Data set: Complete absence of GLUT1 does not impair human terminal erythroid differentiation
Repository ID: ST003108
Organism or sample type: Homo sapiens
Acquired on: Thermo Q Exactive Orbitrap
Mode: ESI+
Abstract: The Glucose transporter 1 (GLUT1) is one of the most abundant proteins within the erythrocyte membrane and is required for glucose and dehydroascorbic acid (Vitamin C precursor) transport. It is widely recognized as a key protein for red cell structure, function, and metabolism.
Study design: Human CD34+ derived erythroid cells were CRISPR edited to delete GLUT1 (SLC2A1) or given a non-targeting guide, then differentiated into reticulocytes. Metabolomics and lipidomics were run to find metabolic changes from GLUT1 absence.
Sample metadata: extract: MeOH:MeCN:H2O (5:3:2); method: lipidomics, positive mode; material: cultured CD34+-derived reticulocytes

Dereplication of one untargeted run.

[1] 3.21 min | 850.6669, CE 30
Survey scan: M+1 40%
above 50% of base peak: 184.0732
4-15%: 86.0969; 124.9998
Lipid: PC O-42:5 (C50H92NO7P, [M+H]+). Only the total of carbons and double bonds is known.
Peak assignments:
  86.0969 C5H12N+
  124.9998 C2H6O4P+
  184.0732 C5H15NO4P+

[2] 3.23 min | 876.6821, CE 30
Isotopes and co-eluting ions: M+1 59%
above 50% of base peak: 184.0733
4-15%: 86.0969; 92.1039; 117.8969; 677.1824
Lipid: PC O-44:6 (C52H94NO7P, [M+H]+).
Peak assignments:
  86.0969 C5H12N+
  184.0733 C5H15NO4P+

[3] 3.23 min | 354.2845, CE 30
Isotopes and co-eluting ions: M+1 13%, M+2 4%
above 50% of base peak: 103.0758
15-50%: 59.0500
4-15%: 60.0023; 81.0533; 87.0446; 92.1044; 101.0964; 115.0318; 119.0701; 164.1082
C17H40NO6+; most likely C17H36O6 as [M+NH4]+. No structure assigned.
Candidates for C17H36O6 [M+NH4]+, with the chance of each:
  CCCCOCCOCCOCOCCOCCOCCCC 0.24
  something else 0.76
Peak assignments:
  59.0500 C3H7O+
  87.0446 C4H7O2+
  101.0964 C6H13O+
  103.0758 C5H11O2+
  119.0701 C5H11O3+
  164.1082 C10H14NO+

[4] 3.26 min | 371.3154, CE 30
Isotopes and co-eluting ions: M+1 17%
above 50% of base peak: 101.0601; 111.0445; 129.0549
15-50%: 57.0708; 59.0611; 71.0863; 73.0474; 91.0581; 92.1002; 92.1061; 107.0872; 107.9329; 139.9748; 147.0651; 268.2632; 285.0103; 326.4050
Composition C22H43O4+; not identified further.
Peak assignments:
  57.0708 C4H9+
  71.0863 C5H11+
  101.0601 C5H9O2+
  111.0445 C6H7O2+
  129.0549 C6H9O3+
  147.0651 C6H11O4+

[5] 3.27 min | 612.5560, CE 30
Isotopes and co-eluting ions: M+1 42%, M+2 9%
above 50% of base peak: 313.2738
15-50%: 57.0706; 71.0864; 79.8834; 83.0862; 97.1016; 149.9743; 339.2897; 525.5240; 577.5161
C37H74NO5+; most likely C37H70O5 as [M+NH4]+. No structure assigned.
Peak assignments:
  57.0706 C4H9+
  71.0864 C5H11+
  83.0862 C6H11+
  97.1016 C7H13+
  313.2738 C19H37O3+
  339.2897 C21H39O3+
  525.5240 C34H69O3+

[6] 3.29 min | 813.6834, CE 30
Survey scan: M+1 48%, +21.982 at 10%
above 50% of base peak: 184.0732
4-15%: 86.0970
sphingomyelin; SM 42:2;O2; C47H93N2O6P; [M+H]+. Only the total of carbons and double bonds is known.
Peak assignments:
  86.0970 C5H12N+
  184.0732 C5H15NO4P+

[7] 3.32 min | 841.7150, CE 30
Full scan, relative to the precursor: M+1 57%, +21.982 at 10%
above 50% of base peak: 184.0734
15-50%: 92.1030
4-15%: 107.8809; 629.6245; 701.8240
Fragments are those of a sphingomyelin. Mass fits SM 44:2;O2, C49H97N2O6P, as [M+H]+. Only the total of carbons and double bonds is known.
Peak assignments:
  184.0734 C5H15NO4P+
  629.6245 C43H81O2+

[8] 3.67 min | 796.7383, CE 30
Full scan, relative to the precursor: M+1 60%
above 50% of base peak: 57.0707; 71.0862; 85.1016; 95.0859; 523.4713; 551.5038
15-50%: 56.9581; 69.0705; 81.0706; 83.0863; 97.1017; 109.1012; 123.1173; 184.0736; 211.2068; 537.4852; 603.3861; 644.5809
Level 3: TG 46:0 | C49H94O6 | [M+NH4]+.
Peak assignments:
  57.0707 C4H9+
  69.0705 C5H9+
  71.0862 C5H11+
  81.0706 C6H9+
  83.0863 C6H11+
  85.1016 C6H13+
  95.0859 C7H11+
  97.1017 C7H13+
  109.1012 C8H13+
  123.1173 C9H15+
  211.2068 C14H27O+
  551.5038 C35H67O4+

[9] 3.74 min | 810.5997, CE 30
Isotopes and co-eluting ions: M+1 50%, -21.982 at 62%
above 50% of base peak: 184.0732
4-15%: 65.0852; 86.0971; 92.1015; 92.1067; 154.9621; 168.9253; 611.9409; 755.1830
Lipid: PC 38:4 (C46H84NO8P, [M+H]+). Sum composition; the individual chains are not resolved.
Peak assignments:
  86.0971 C5H12N+
  184.0732 C5H15NO4P+

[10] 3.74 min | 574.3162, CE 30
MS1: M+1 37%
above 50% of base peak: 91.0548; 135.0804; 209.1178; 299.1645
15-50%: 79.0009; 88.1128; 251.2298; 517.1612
Composition C35H44NO6+; not identified further. Class: Benzene and substituted derivatives.
Peak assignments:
  91.0548 C7H7+
  135.0804 C9H11O+
  209.1178 C12H17O3+
  299.1645 C19H23O3+

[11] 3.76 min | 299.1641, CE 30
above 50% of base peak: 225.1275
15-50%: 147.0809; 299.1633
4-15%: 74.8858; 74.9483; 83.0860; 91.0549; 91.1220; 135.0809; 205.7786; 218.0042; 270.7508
Composition C19H23O3+; not identified further. Possibly formed in the source.
Peak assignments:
  83.0860 C6H11+
  91.0549 C7H7+
  135.0809 C9H11O+
  147.0809 C10H11O+
  225.1275 C16H17O+
  299.1633 precursor

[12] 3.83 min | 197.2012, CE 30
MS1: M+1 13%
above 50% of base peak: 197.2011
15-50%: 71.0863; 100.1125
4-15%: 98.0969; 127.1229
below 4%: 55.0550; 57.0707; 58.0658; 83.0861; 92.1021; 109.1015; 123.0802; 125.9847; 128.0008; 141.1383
Composition C12H25N2+; not identified further.
Peak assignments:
  55.0550 C4H7+
  57.0707 C4H9+
  58.0658 C3H8N+
  71.0863 C5H11+
  83.0861 C6H11+
  98.0969 C6H12N+
  100.1125 C6H14N+
  109.1015 C8H13+
  127.1229 C7H15N2+
  141.1383 C8H17N2+
  197.2011 precursor

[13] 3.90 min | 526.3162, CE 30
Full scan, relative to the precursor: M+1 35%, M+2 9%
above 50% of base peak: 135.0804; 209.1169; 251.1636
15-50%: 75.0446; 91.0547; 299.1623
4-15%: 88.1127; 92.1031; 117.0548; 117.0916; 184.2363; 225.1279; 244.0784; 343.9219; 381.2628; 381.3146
C31H44NO6+; most likely C31H40O6 as [M+NH4]+. No structure assigned. Class: Benzene and substituted derivatives.
Candidates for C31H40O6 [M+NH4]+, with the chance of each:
  CC(C)OCC(O)COc1ccc(C(C)(C)c2ccc(OCC(O)COCc3ccccc3)cc2)cc1 (in silico) 0.21
  something else 0.79
Peak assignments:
  75.0446 C3H7O2+
  91.0547 C7H7+
  117.0548 C5H9O3+
  117.0916 C6H13O2+
  135.0804 C9H11O+
  209.1169 C12H17O3+
  225.1279 C16H17O+

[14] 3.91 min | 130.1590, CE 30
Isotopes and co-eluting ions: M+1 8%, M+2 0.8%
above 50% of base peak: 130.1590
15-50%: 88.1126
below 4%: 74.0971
Composition C8H20N+; not identified further.
Peak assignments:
  74.0971 C4H12N+
  88.1126 C5H14N+
  130.1590 precursor

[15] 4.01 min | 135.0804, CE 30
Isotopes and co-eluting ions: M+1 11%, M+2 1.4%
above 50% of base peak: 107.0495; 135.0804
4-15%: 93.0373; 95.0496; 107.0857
Composition C9H11O+; not identified further.
Peak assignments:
  95.0496 C6H7O+
  107.0495 C7H7O+
  107.0857 C8H11+
  135.0804 precursor

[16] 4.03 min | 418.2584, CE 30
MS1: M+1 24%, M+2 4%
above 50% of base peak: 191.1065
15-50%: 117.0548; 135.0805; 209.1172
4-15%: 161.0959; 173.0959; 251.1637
C24H36NO5+; most likely C24H32O5 as [M+NH4]+. No structure assigned. Class: Benzene and substituted derivatives.
Candidates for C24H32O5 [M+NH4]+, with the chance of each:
  CCCOCC(O)COc1ccc(C(C)(C)c2ccc(OCC3CO3)cc2)cc1 0.27
  CC(C)OCC(O)COc1ccc(C(C)(C)c2ccc(OCC3CO3)cc2)cc1 (in silico) 0.16
  something else 0.57
Peak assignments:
  117.0548 C5H9O3+
  135.0805 C9H11O+
  161.0959 C11H13O+
  173.0959 C12H13O+
  191.1065 C12H15O2+
  209.1172 C12H17O3+

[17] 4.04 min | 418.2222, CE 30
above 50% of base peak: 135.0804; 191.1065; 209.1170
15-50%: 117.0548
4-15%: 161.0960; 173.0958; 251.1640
C23H32NO6+; most likely C23H28O6 as [M+NH4]+. No structure assigned.
Candidates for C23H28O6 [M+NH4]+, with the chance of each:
  CC(=O)OCC(O)COc1ccc(C(C)(C)c2ccc(OCC3CO3)cc2)cc1 0.48
  CC(=O)OC(CO)COc1ccc(C(C)(C)c2ccc(OCC3CO3)cc2)cc1 (in silico) 0.05
  something else 0.47
Peak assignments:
  117.0548 C5H9O3+
  135.0804 C9H11O+
  161.0960 C11H13O+
  173.0958 C12H13O+
  191.1065 C12H15O2+
  209.1170 C12H17O3+
  251.1640 C15H23O3+

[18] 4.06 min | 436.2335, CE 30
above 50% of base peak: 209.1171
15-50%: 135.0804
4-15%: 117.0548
C23H34NO7+; most likely C23H30O7 as [M+NH4]+. No structure assigned.
Candidates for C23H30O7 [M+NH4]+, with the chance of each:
  CC(=O)OCC(O)COc1ccc(C(C)(C)c2ccc(OCC(O)CO)cc2)cc1 (in silico) 0.20
  CC(=O)OC(CO)COc1ccc(C(C)(C)c2ccc(OCC(O)CO)cc2)cc1 (in silico) 0.04
  something else 0.76
Peak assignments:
  117.0548 C5H9O3+
  135.0804 C9H11O+
  209.1171 C12H17O3+

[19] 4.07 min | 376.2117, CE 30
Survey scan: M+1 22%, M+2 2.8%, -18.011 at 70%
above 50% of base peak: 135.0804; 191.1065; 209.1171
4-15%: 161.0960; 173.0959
[M+NH4]+, C21H26O5, CC(C)(c1ccc(OCC(O)CO)cc1)c1ccc(OCC2CO2)cc1, Bisphenol A (2,3-dihydroxypropyl) glycidyl ether [level 2].
Peak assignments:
  135.0804 C9H11O+
  161.0960 C11H13O+
  173.0959 C12H13O+
  191.1065 C12H15O2+ (*C(C)(C)c1ccc(OCC2CO2)cc1)
  209.1171 C12H17O3+ (*C(C)(C)c1ccc(OCC(O)CO)cc1)

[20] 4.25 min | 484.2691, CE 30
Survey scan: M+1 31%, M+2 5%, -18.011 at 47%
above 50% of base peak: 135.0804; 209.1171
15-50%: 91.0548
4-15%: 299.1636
C28H38NO6+; most likely C28H34O6 as [M+NH4]+. No structure assigned.
Candidates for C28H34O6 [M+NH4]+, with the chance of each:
  CC(C)(c1ccc(OCC(O)CO)cc1)c1ccc(OCC(O)COCc2ccccc2)cc1 (in silico) 0.22
  something else 0.78
Peak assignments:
  91.0548 C7H7+
  135.0804 C9H11O+
  209.1171 C12H17O3+
